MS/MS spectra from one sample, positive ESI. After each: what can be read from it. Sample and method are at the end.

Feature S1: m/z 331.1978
abundant, >50%: m/z 86.096 [C5H12N+], 157.133 [C8H17N2O+ (loss of C6H10N2O4)]
less abundant, 15-50%: m/z 147.076 [C5H11N2O3+ (loss of C9H16N2O2)]
low abundance, <15%: m/z 70.065 [C4H8N+], 71.068, 72.081, 84.081 [C5H10N+], 113.071, 129.102 [C6H13N2O+], 134.096 [C9H12N+ (loss of C5H15N3O5)], 156.138 [C9H18NO+ (loss of C5H9N3O4)], 183.077 [C8H11N2O3+ (loss of C6H16N2O2)], 185.129 [C9H17N2O2+ (loss of C5H10N2O3)], 229.083 [C9H13N2O5+ (loss of C5H14N2)]
Assignment: Ion C14H27N4O5+, likely [M+H]+ of C14H26N4O5; structure open. Class: Polypeptides. Confidence 0.97. Observed at 1.9 min.

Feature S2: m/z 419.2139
abundant, >50%: m/z 86.096 [C5H12N+], 215.139 [C10H19N2O3+]
less abundant, 15-50%: m/z 102.055 [C4H8NO2+], 159.076 [C6H11N2O3+], 243.134 [C11H19N2O4+ (loss of C6H12N2O4)], 270.109 [C11H16N3O5+ (loss of C6H15NO3)]
low abundance, <15%: m/z 72.081 [C4H10N+], 74.060 [C3H8NO+], 84.044 [C4H6NO+], 120.065 [C4H10NO3+], 130.050 [C5H8NO3+], 177.087 [C6H13N2O4+], 197.129 [C10H17N2O2+], 300.156 [C13H22N3O5+ (loss of C4H9NO3)]
Assignment: Ion C17H31N4O8+, likely [M+H]+ of C17H30N4O8; structure open. Class: Polypeptides. Confidence 0.99. Observed at 1.6 min.

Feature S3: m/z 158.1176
abundant, >50%: m/z 56.049 [C3H6N+ (loss of C5H10O2)], 98.096 [C6H12N+ (loss of C2H4O2)]
less abundant, 15-50%: m/z 69.070 [C5H9+ (loss of C3H7NO2)], 70.065 [C4H8N+ (loss of C4H8O2)], 74.060 [C3H8NO+ (loss of C5H8O)], 78.997, 97.007, 102.055 [C4H8NO2+ (loss of C4H8)], 158.118 [C8H16NO2+ (precursor)]
low abundance, <15%: m/z 84.044 [C4H6NO+ (loss of C4H10O)], 106.992, 112.076 [C6H10NO+ (loss of C2H6O)], 112.112 [C7H14N+ (loss of CH2O2)], 116.070 [C5H10NO2+ (loss of C3H6)]
Assignment: Composition C8H16NO2+; not identified further. Confidence 0.99. Observed at 1.9 min.

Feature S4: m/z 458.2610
abundant, >50%: m/z 244.129 [C10H18N3O4+]
less abundant, 15-50%: m/z 70.065 [C4H8N+], 147.076 [C5H11N2O3+]
low abundance, <15%: m/z 86.096 [C5H12N+], 130.049 [C5H8NO3+], 142.122, 187.144 [C9H19N2O2+], 227.103 [C10H15N2O4+]
Assignment: Composition C20H36N5O7+; not identified further. Class: Polypeptides. Confidence 1.00. Observed at 1.7 min.

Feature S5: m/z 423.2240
abundant, >50%: m/z 84.081 [C5H10N+], 120.081 [C8H10N+], 126.091 [C7H12NO+]
less abundant, 15-50%: m/z 189.123 [C8H17N2O3+], 201.123 [C9H17N2O3+], 276.156 [C11H22N3O5+ (loss of C9H9NO)]
low abundance, <15%: m/z 70.065 [C4H8N+], 98.096 [C6H12N+], 128.071 [C6H10NO2+], 142.087 [C7H12NO2+], 230.151 [C10H20N3O3+ (loss of C10H11NO3)], 235.108 [C12H15N2O3+ (loss of C8H16N2O3)], 286.141, 423.228 [C20H31N4O6+ (precursor)]
Assignment: Ion C20H31N4O6+, likely [M+H]+ of C20H30N4O6; structure open. Confidence 0.99. Observed at 1.6 min.
Chance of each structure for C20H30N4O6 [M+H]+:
CC(=O)NCCCCC(NC(=O)C(CO)NC(=O)C(N)Cc1ccccc1)C(=O)O (in silico) (0.20)
none of these (0.80)

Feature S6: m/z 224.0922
abundant, >50%: m/z 224.092 [C11H14NO4+ (precursor)]
less abundant, 15-50%: m/z 132.081 [C9H10N+ (loss of C2H4O4)], 206.081 [C11H12NO3+ (loss of H2O)]
low abundance, <15%: m/z 79.054 [C6H7+ (loss of C5H7NO4)], 91.054 [C7H7+ (loss of C4H7NO4)], 94.065 [C6H8N+ (loss of C5H6O4)], 105.070 [C8H9+ (loss of C3H5NO4)], 115.054 [C9H7+ (loss of C2H7NO4)], 117.057 [C8H7N+•], 131.073, 144.081 [C10H10N+ (loss of CH4O4)], 150.055 [C8H8NO2+ (loss of C3H6O2)], 160.076 [C10H10NO+ (loss of CH2O2 + H2O)], 188.071 [C11H10NO2+ (loss of 2 H2O)]
Assignment: Ion C11H14NO4+, likely [M+H]+ of C11H13NO4; structure open. Confidence 0.89. Observed at 1.9 min.

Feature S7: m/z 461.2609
abundant, >50%: m/z 84.080 [C5H10N+], 126.091 [C7H12NO+]
less abundant, 15-50%: m/z 213.124 [C10H17N2O3+], 231.134 [C10H19N2O4+]
low abundance, <15%: m/z 86.096, 129.102, 185.128, 189.123 [C8H17N2O3+]
Assignment: Composition C20H37N4O8+; not identified further. Class: Carboxylic acids and derivatives. Confidence 1.00. Observed at 1.7 min.
Chance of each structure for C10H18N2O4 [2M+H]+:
N,N'-Diacetyl-lysine, CC(=O)NCCCCC(NC(C)=O)C(=O)O (0.30)
none of these (0.70)

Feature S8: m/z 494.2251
abundant, >50%: m/z 203.103 [C8H15N2O4+]
less abundant, 15-50%: m/z 70.065 [C4H8N+], 246.124 [C13H16N3O2+], 247.108 [C13H15N2O3+], 264.134 [C13H18N3O3+]
low abundance, <15%: m/z 83.060, 84.044, 136.076 [C8H10NO+], 185.093, 202.086 [C12H12NO2+], 219.113 [C12H15N2O2+], 274.119 [C14H16N3O3+], 292.130 [C14H18N3O4+], 310.176
Assignment: Ion C22H32N5O8+, likely [M+H]+ of C22H31N5O8; structure open. Class: Polypeptides. Confidence 1.00. Observed at 1.8 min.
Chance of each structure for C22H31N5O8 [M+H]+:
NC(=O)CCC(N)C(=O)NC(Cc1ccc(O)cc1)C(=O)N1CCCC1C(=O)NC(CO)C(=O)O (in silico) (0.22)
none of these (0.78)

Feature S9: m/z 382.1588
abundant, >50%: m/z 165.100 [C7H14N2NaO+], 166.084 [C7H13NNaO2+], 235.106 [C10H16N2NaO3+ (loss of C5H9NO4)], 253.116 [C10H18N2NaO4+ (loss of C5H7NO3)]
less abundant, 15-50%: m/z 70.065 [C4H8N+], 84.081 [C5H10N+], 120.081 [C8H10N+], 136.076 [C8H10NO+], 155.082 [C7H11N2O2+], 165.055 [C9H9O3+], 182.081 [C9H12NO3+], 211.106 [C8H16N2NaO3+ (loss of C7H9NO4)], 212.053 [C7H11NNaO5+ (loss of C8H14N2O2)], 382.159 [C15H25N3NaO7+ (precursor)]
Assignment: Ion C15H25N3NaO7+, likely [M+Na]+ of C15H25N3O7; structure open. Confidence 0.96. Observed at 1.8 min.
Chance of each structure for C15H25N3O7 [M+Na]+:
CC(=O)NCCCCC(NC(C)=O)C(=O)NC(CCC(=O)O)C(=O)O (in silico) (0.15)
none of these (0.85)

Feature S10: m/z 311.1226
abundant, >50%: m/z 136.076 [C8H10NO+ (loss of C4H10NNaO5)], 165.100 [C7H14N2NaO+ (loss of C5H6O5)], 166.084 [C7H13NNaO2+ (loss of C5H7NO4)], 211.105 [C8H16N2NaO3+ (loss of C4H4O3)]
less abundant, 15-50%: m/z 84.044 [C4H6NO+], 119.049 [C8H7O+ (loss of C4H13N2NaO5)], 123.044 [C7H7O2+ (loss of C5H13N2NaO4)], 165.055 [C9H9O3+ (loss of C3H11N2NaO3)], 182.081 [C9H12NO3+ (loss of C3H8NNaO3)], 311.121 [C12H20N2NaO6+ (precursor)]
low abundance, <15%: m/z 70.065 [C4H8N+], 84.081 [C5H10N+], 147.044 [C9H7O2+ (loss of C3H13N2NaO4)], 152.082
Assignment: Ion C12H20N2NaO6+, likely [M+Na]+ of C12H20N2O6; structure open. Class: Carboxylic acids and derivatives. Confidence 0.92. Observed at 1.8 min.
Chance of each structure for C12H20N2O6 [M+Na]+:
6-acetamido-2-(3-carboxypropanoylamino)hexanoic acid, CC(=O)NCCCCC(NC(=O)CCC(=O)O)C(=O)O (in silico) (0.19)
none of these (0.81)

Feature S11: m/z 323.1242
abundant, >50%: m/z 176.071 [C10H10NO2+ (loss of C5H9NO4)]
less abundant, 15-50%: m/z 70.065 [C4H8N+], 120.081 [C8H10N+], 148.076 [C9H10NO+ (loss of C6H9NO5)], 194.045 [C9H8NO4+ (loss of C6H11NO2)], 194.081 [C10H12NO3+ (loss of C5H7NO3)], 259.108 [C14H15N2O3+ (loss of CH2O2 + H2O)], 277.119 [C14H17N2O4+ (loss of CH2O2)], 305.114 [C15H17N2O5+ (loss of H2O)], 323.124 [C15H19N2O6+ (precursor)]
low abundance, <15%: m/z 84.044 [C4H6NO+], 132.081 [C9H10N+ (loss of C6H9NO6)], 134.060 [C8H8NO+ (loss of C7H11NO5)], 134.096 [C9H12N+ (loss of C6H7NO6)]
Assignment: Composition C15H19N2O6+; not identified further. Confidence 0.98. Observed at 1.6 min.

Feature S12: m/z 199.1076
abundant, >50%: m/z 121.076 [C7H9N2+ (loss of C2H6O3)], 135.092 [C8H11N2+ (loss of CH2O2 + H2O)], 163.087 [C9H11N2O+ (loss of 2 H2O)]
less abundant, 15-50%: m/z 74.096 [C4H12N+ (loss of C5H3NO3)], 109.076 [C6H9N2+ (loss of C3H6O3)], 125.071 [C6H9N2O+ (loss of C3H6O2)], 133.076 [C8H9N2+ (loss of CH6O3)], 181.097 [C9H13N2O2+ (loss of H2O)]
low abundance, <15%: m/z 61.028 [C2H5O2+ (loss of C7H10N2O)], 70.065 [C4H8N+ (loss of C5H7NO3)], 72.080 [C4H10N+ (loss of C5H5NO3)], 108.068 [C6H8N2+•], 137.071 [C7H9N2O+ (loss of C2H6O2)], 145.076 [C9H9N2+ (loss of 3 H2O)]
Assignment: Composition C9H15N2O3+; not identified further. Class: Diazines. Confidence 1.00. Observed at 1.6 min.

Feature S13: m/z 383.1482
abundant, >50%: m/z 84.044 [C4H6NO+], 130.050 [C5H8NO3+], 216.087 [C9H14NO5+ (loss of C5H13NO3S)]
less abundant, 15-50%: m/z 98.060 [C5H8NO+], 104.053, 114.055 [C5H8NO2+], 122.081 [C4H12NO3+], 133.032 [C5H9O2S+], 150.058 [C5H12NO2S+], 152.071 [C8H10NO2+], 170.081 [C8H12NO3+], 188.092 [C8H14NO4+ (loss of C6H13NO4S)], 234.098 [C9H16NO6+ (loss of C5H11NO2S)], 262.075 [C10H16NO5S+ (loss of C4H11NO3)]
Assignment: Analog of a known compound (O=C(CCC(NCC(O)C(O)CO)C(=O)O)NC(CS)C(=O)O); mass difference +28.0313, +C2H4. (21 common, 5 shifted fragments) Ion C14H27N2O8S+, neutral C14H26N2O8S. Treat the relationship as a lead only. Observed at 1.7 min.

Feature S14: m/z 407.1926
abundant, >50%: m/z 70.065 [C4H8N+], 173.092 [C7H13N2O3+]
less abundant, 15-50%: m/z 136.076 [C8H10NO+]
low abundance, <15%: m/z 207.113 [C11H15N2O2+]
Assignment: Ion C19H27N4O6+, likely [M+H]+ of C19H26N4O6; structure open. Confidence 1.00. Observed at 1.9 min.
Chance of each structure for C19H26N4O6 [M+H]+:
CC(N)C(=O)NC(Cc1ccc(O)cc1)C(=O)N1CCCC1C(=O)NCC(=O)O (in silico) (0.11)
CC(NC(=O)C(N)Cc1ccc(O)cc1)C(=O)N1CCCC1C(=O)NCC(=O)O (in silico) (0.07)
none of these (0.82)

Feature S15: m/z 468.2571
abundant, >50%: m/z 70.065 [C4H8N+], 213.124 [C10H17N2O3+], 256.141 [C10H18N5O3+]
less abundant, 15-50%: m/z 112.087 [C5H10N3+], 115.087 [C5H11N2O+], 228.146 [C9H18N5O2+], 468.257 [C20H34N7O6+ (precursor)]
low abundance, <15%: m/z 100.039 [C4H6NO2+], 116.071 [C5H10NO2+], 140.082 [C6H10N3O+], 197.103, 214.119 [C9H16N3O3+], 274.151, 371.204 [C15H27N6O5+ (loss of C5H7NO)]
Assignment: Ion C20H34N7O6+, likely [M+H]+ of C20H33N7O6; structure open. Class: Polypeptides. Confidence 1.00. Observed at 1.9 min.

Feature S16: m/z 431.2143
abundant, >50%: m/z 70.065 [C4H8N+], 231.098 [C9H15N2O5+]
less abundant, 15-50%: m/z 173.129 [C8H17N2O2+]
low abundance, <15%: m/z 72.081, 74.060, 84.080, 100.039, 101.071, 116.070 [C5H10NO2+], 129.102, 183.077 [C8H11N2O3+], 201.123, 270.109, 298.105
Assignment: Ion C18H31N4O8+, likely [M+H]+ of C18H30N4O8; structure open. Confidence 0.99. Observed at 1.8 min.

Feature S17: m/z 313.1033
abundant, >50%: m/z 138.055 [C7H8NO2+ (loss of C6H9NO5)], 184.061 [C8H10NO4+ (loss of C5H7NO3)]
less abundant, 15-50%: m/z 84.044 [C4H6NO+]
low abundance, <15%: m/z 68.049, 74.024 [C2H4NO2+], 92.049, 96.044, 98.060, 110.060 [C6H8NO+], 114.055 [C5H8NO2+ (loss of C8H9NO5)], 126.055 [C6H8NO2+ (loss of C7H9NO5)], 156.066 [C7H10NO3+ (loss of C6H7NO4)], 172.061 [C7H10NO4+ (loss of C6H7NO3)], 267.098 [C12H15N2O5+ (loss of CH2O2)]
Assignment: Composition C13H17N2O7+; not identified further. Class: Carboxylic acids and derivatives. Confidence 0.99. Observed at 1.9 min.

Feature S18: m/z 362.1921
abundant, >50%: m/z 86.096 [C5H12N+], 215.139 [C10H19N2O3+ (loss of C5H9NO4)]
less abundant, 15-50%: m/z 74.060 [C3H8NO+], 84.044 [C4H6NO+], 102.055 [C4H8NO2+], 120.065 [C4H10NO3+], 187.144 [C9H19N2O2+ (loss of C6H9NO5)], 197.129 [C10H17N2O2+ (loss of C5H11NO5)]
low abundance, <15%: m/z 70.065 [C4H8N+], 84.081 [C5H10N+], 104.070 [C4H10NO2+], 129.066 [C5H9N2O2+], 130.050 [C5H8NO3+], 170.081 [C8H12NO3+ (loss of C7H16N2O4)]
Assignment: Ion C15H28N3O7+, likely [M+H]+ of C15H27N3O7; structure open. Confidence 0.95. Observed at 1.9 min.
Chance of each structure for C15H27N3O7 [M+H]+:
Leu-Thr-Glu, CC(C)CC(N)C(=O)NC(C(=O)NC(CCC(=O)O)C(=O)O)C(C)O (0.12)
Ile-Thr-Glu, CCC(C)C(N)C(=O)NC(C(=O)NC(CCC(=O)O)C(=O)O)C(C)O (0.09)
none of these (0.79)

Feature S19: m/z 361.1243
abundant, >50%: m/z 100.039 [C4H6NO2+], 160.060 [C6H10NO4+], 174.076 [C7H12NO4+ (loss of C7H9NO5)]
less abundant, 15-50%: m/z 84.081 [C5H10N+], 86.096 [C5H12N+], 114.055 [C5H8NO2+], 130.086 [C6H12NO2+], 142.050 [C6H8NO3+], 156.065 [C7H10NO3+], 333.128 [C13H21N2O8+ (loss of CO)]
low abundance, <15%: m/z 70.065 [C4H8N+], 72.081 [C4H10N+], 100.076 [C5H10NO+], 128.071 [C6H10NO2+]
Assignment: Formula only (level 4): C14H20N2O9, [M+H]+. Observed at 1.8 min.

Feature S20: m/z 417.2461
abundant, >50%: m/z 70.065 [C4H8N+]
less abundant, 15-50%: m/z 112.087 [C5H10N3+], 140.082 [C6H10N3O+], 157.108 [C6H13N4O+], 241.130 [C10H17N4O3+ (loss of C7H16N2O3)], 287.136 [C11H19N4O5+ (loss of C6H14N2O)], 304.162, 417.247 [C17H33N6O6+ (precursor)]
low abundance, <15%: m/z 71.049 [C4H7O+], 72.081 [C4H10N+], 175.120 [C6H15N4O2+], 199.108 [C9H15N2O3+], 243.134, 286.151 [C11H20N5O4+ (loss of C6H13NO2)]
Assignment: Ion C17H33N6O6+, likely [M+H]+ of C17H32N6O6; structure open. Confidence 0.97. Observed at 1.7 min.

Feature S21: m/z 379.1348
abundant, >50%: m/z 160.061 [C6H10NO4+]
less abundant, 15-50%: m/z 100.039 [C4H6NO2+], 114.055 [C5H8NO2+], 142.050 [C6H8NO3+], 186.076 [C8H12NO4+ (loss of C6H11NO6)], 220.082 [C8H14NO6+ (loss of C6H9NO4)], 246.098 [C10H16NO6+ (loss of C4H7NO4)]
low abundance, <15%: m/z 72.044 [C3H6NO+], 129.079, 130.086 [C6H12NO2+], 132.066 [C5H10NO3+], 156.066 [C7H10NO3+], 158.081 [C7H12NO3+], 174.076 [C7H12NO4+]
Assignment: Ion C14H23N2O10+, likely [M+H]+ of C14H22N2O10; structure open. Confidence 0.98. Observed at 1.7 min.

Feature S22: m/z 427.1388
abundant, >50%: m/z 136.062 [C5H6N5+], 144.066 [C6H10NO3+]
less abundant, 15-50%: m/z 97.028 [C5H5O2+]
low abundance, <15%: m/z 70.065 [C4H8N+], 84.044 [C4H6NO+], 84.080 [C5H10N+], 98.060 [C5H8NO+], 118.032 [C4H8NOS+], 134.027 [C4H8NO2S+], 169.032, 186.058 [C8H12NO2S+], 213.124 [C10H17N2O3+], 252.087, 298.093 [C14H12N5O3+ (loss of C2H11NO3S)]
Assignment: Ion C16H23N6O6S+, likely [M+H]+ of C16H22N6O6S; structure open. Class: 5'-deoxyribonucleosides. Confidence 0.94. Observed at 1.9 min.
Chance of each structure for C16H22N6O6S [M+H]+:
CC(=O)NC(CCSCC1OC(n2cnc3c(N)ncnc32)C(O)C1O)C(=O)O (in silico) (0.21)
none of these (0.79)

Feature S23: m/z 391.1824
abundant, >50%: m/z 173.129 [C8H17N2O2+]
less abundant, 15-50%: m/z 86.096 [C5H12N+], 149.023 [C8H5O3+]
low abundance, <15%: m/z 70.065 [C4H8N+], 72.081 [C4H10N+], 84.044, 84.080 [C5H10N+], 87.055 [C3H7N2O+], 110.071, 129.102 [C6H13N2O+], 134.045 [C4H8NO4+], 173.056, 191.067 [C6H11N2O5+], 201.123 [C9H17N2O3+ (loss of C6H10N2O5)]
Assignment: Ion C15H27N4O8+, likely [M+H]+ of C15H26N4O8; structure open. Class: Polypeptides. Confidence 0.98. Observed at 1.8 min.

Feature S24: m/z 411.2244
abundant, >50%: m/z 70.065 [C4H8N+], 171.113 [C8H15N2O2+], 213.123 [C10H17N2O3+ (loss of C9H14N2O3)]
less abundant, 15-50%: m/z 199.108 [C9H15N2O3+]
low abundance, <15%: m/z 74.060 [C3H8NO+], 84.044, 98.060 [C5H8NO+], 116.071 [C5H10NO2+], 126.055 [C6H8NO2+], 134.097 [C9H12N+], 136.076 [C8H10NO+], 155.082, 296.161, 310.177 [C15H24N3O4+ (loss of C4H7NO2)]
Assignment: Ion C19H31N4O6+, likely [M+H]+ of C19H30N4O6; structure open. Class: Polypeptides. Confidence 0.99. Observed at 1.8 min.
Chance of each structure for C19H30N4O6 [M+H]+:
CC(O)C(N)C(=O)N1CCCC1C(=O)N1CCCC1C(=O)N1CCCC1C(=O)O (in silico) (0.22)
none of these (0.78)

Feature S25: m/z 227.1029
abundant, >50%: m/z 70.065 [C4H8N+ pyrrolinium (proline/pyrrolidine immonium)], 84.045 [C4H6NO+ (*C1CCC(=O)N1)], 116.071 [C5H10NO2+ (loss of C5H5NO2)]
low abundance, <15%: m/z 56.050 [C3H6N+ (loss of C7H9NO4)], 68.050, 84.081 [C5H10N+ (loss of C5H5NO4)], 86.060, 86.097, 114.056, 181.099, 209.094
Assignment: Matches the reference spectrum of PyroGlu-Pro. Formula C10H14N2O4, ion [M+H]+, structure O=C1CCC(C(=O)N2CCCC2C(=O)O)N1. Class: Carboxylic acids and derivatives. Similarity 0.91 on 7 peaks. Observed at 1.9 min.

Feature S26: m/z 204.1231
abundant, >50%: m/z 158.118 [C8H16NO2+ (loss of CH2O2)]
less abundant, 15-50%: m/z 88.039 [C3H6NO2+ (loss of C6H12O2)], 98.096 [C6H12N+ (loss of C3H6O4)], 102.055 [C4H8NO2+ (loss of C5H10O2)]
low abundance, <15%: m/z 56.049 [C3H6N+ (loss of C6H12O4)], 69.070 [C5H9+ (loss of C4H9NO4)], 70.065 [C4H8N+ (loss of C5H10O4)], 74.060 [C3H8NO+ (loss of C6H10O3)], 84.044, 86.096 [C5H12N+ (loss of C4H6O4)], 87.100, 116.070 [C5H10NO2+ (loss of C4H8O2)]
Assignment: Composition C9H18NO4+; not identified further. Class: Carboxylic acids and derivatives. Confidence 1.00. Observed at 1.9 min.

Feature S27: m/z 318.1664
abundant, >50%: m/z 72.081 [C4H10N+], 86.096 [C5H12N+]
less abundant, 15-50%: m/z 70.065 [C4H8N+], 84.044 [C4H6NO+], 118.086 [C5H12NO2+]
low abundance, <15%: m/z 84.081 [C5H10N+], 130.050 [C5H8NO3+ (loss of C8H16N2O3)], 143.118 [C7H15N2O+ (loss of C6H9NO5)], 156.102 [C8H14NO2+ (loss of C5H10N2O4)], 184.061 [C8H10NO4+ (loss of C5H14N2O2)], 184.097 [C9H14NO3+ (loss of C4H10N2O3)], 185.165 [C10H21N2O+ (loss of C3H3NO5)], 187.108 [C8H15N2O3+ (loss of C5H9NO3)], 247.129 [C10H19N2O5+ (loss of C3H5NO)]
Assignment: Ion C13H24N3O6+, likely [M+H]+ of C13H23N3O6; structure open. Class: Polypeptides. Confidence 0.94. Observed at 1.9 min.

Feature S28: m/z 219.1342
abundant, >50%: m/z 60.044 [C2H6NO+ (loss of C7H13NO3)], 86.096 [C5H12N+ (loss of C4H7NO4)]
less abundant, 15-50%: m/z 132.102 [C6H14NO2+ (loss of C3H5NO2)]
low abundance, <15%: m/z 69.070 [C5H9+ (loss of C4H10N2O4)], 87.055 [C3H7N2O+ (loss of C6H12O3)], 128.107 [C7H14NO+ (loss of C2H5NO3)], 173.129 [C8H17N2O2+ (loss of CH2O2)], 183.092, 201.102
Assignment: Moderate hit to Serylleucine, CC(C)CC(NC(=O)C(N)CO)C(=O)O; C9H18N2O4 as [M+H]+. The formula is firmer than the structure. Compound class: Organic acids and derivatives > Carboxylic acids and derivatives. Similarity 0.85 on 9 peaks. Observed at 1.8 min.

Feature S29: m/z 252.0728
abundant, >50%: m/z 136.062 [C5H6N5+ (loss of C4H4O4)], 162.077 [C7H8N5+ (loss of C2H2O4)]
less abundant, 15-50%: m/z 192.052 [C7H6N5O2+ (loss of C2H4O2)]
low abundance, <15%: m/z 70.065, 84.081, 110.071, 121.051 [C5H5N4+ (loss of C4H5NO4)], 135.066, 148.062 [C6H6N5+ (loss of C3H4O4)], 160.061, 188.057 [C8H6N5O+ (loss of CH2O2 + H2O)], 206.068 [C8H8N5O2+ (loss of CH2O2)], 234.062 [C9H8N5O3+ (loss of H2O)], 252.073 [C9H10N5O4+ (precursor)]
Assignment: Composition C9H10N5O4+; not identified further. Confidence 1.00. Observed at 1.8 min.

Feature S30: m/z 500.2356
abundant, >50%: m/z 213.124 [C10H17N2O3+]
less abundant, 15-50%: m/z 70.065 [C4H8N+]
low abundance, <15%: m/z 74.060, 116.071 [C5H10NO2+], 159.077 [C6H11N2O3+], 187.072, 270.145, 284.162
Assignment: Composition C21H34N5O9+; not identified further. Class: Polypeptides. Confidence 0.98. Observed at 1.9 min.

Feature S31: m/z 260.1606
abundant, >50%: m/z 84.044 [C4H6NO+ (loss of C7H16N2O3)], 86.096 [C5H12N+ (loss of C6H10N2O4)]
less abundant, 15-50%: m/z 83.060 [C4H7N2+ (loss of C7H15NO4)], 84.081 [C5H10N+ (loss of C6H12N2O4)]
low abundance, <15%: m/z 69.070 [C5H9+ (loss of C6H13N3O4)], 129.066 [C5H9N2O2+ (loss of C6H13NO2)], 129.102 [C6H13N2O+ (loss of C5H9NO3)], 130.086 [C6H12NO2+ (loss of C5H10N2O2)], 132.102 [C6H14NO2+ (loss of C5H8N2O2)], 134.096 [C9H12N+ (loss of C2H10N2O4)], 143.118 [C7H15N2O+ (loss of C4H7NO3)], 196.145 [C10H18N3O+ (loss of CH2O2 + H2O)], 197.129 [C10H17N2O2+ (loss of CH5NO2)], 242.150 [C11H20N3O3+ (loss of H2O)]
Assignment: Ion C11H22N3O4+, likely [M+H]+ of C11H21N3O4; structure open. Class: Carboxylic acids and derivatives. Confidence 0.95. Observed at 1.9 min.

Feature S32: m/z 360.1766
abundant, >50%: m/z 84.081 [C5H10N+], 126.091 [C7H12NO+]
less abundant, 15-50%: m/z 70.065 [C4H8N+]
low abundance, <15%: m/z 84.044 [C4H6NO+], 86.096 [C5H12N+], 102.055 [C4H8NO2+], 110.071 [C5H8N3+], 116.070, 129.102 [C6H13N2O+], 130.050 [C5H8NO3+], 134.096 [C9H12N+], 189.124 [C8H17N2O3+ (loss of C7H9NO4)], 213.123 [C10H17N2O3+ (loss of C5H9NO4)], 255.135
Assignment: Ion C15H26N3O7+, likely [M+H]+ of C15H25N3O7; structure open. Class: Carboxylic acids and derivatives. Confidence 0.98. Observed at 1.8 min.
Chance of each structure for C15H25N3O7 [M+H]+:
CC(=O)NCCCCC(NC(=O)CCC(NC(C)=O)C(=O)O)C(=O)O (in silico) (0.16)
CC(=O)NC(CCCCNC(=O)CCC(NC(C)=O)C(=O)O)C(=O)O (in silico) (0.03)
none of these (0.81)

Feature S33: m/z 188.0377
abundant, >50%: m/z 188.038 [C7H10NO3S+ (precursor)]
less abundant, 15-50%: m/z 85.010 [C4H5S+ (loss of C3H5NO3)], 112.021 [C5H6NS+ (loss of C2H4O3)], 170.027 [C7H8NO2S+ (loss of H2O)]
low abundance, <15%: m/z 53.038 [C4H5+ (loss of C3H5NO3S)], 65.038 [C5H5+ (loss of C2H5NO3S)], 69.987, 70.995 [C3H3S+ (loss of C4H7NO3)], 75.026 [C3H7S+ (loss of C4H3NO3)], 80.049 [C5H6N+ (loss of C2H4O3S)], 103.021 [C4H7OS+ (loss of C3H3NO2)], 140.016 [C6H6NOS+ (loss of CH4O2)], 157.019 [C6H7NO2S+•], 158.027 [C6H8NO2S+ (loss of CH2O)]
Assignment: Ion C7H10NO3S+, likely [M+H]+ of C7H9NO3S; structure open. Class: Azoles. Confidence 0.99. Observed at 1.8 min.
Chance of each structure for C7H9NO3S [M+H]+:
5-(2-hydroxyethyl)-4-methyl-1,3-thiazole-2-carboxylic acid, Cc1nc(C(=O)O)sc1CCO (0.20)
none of these (0.80)

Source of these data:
Source: Amycolatopsis japonicum
Instrument: Orbitrap ID-X
Preparation in this study: Agar plate cultures sampled spatially; non-targeted LC-MS/MS on Orbitrap ID-X.
This injection: setting: agar plate
Title: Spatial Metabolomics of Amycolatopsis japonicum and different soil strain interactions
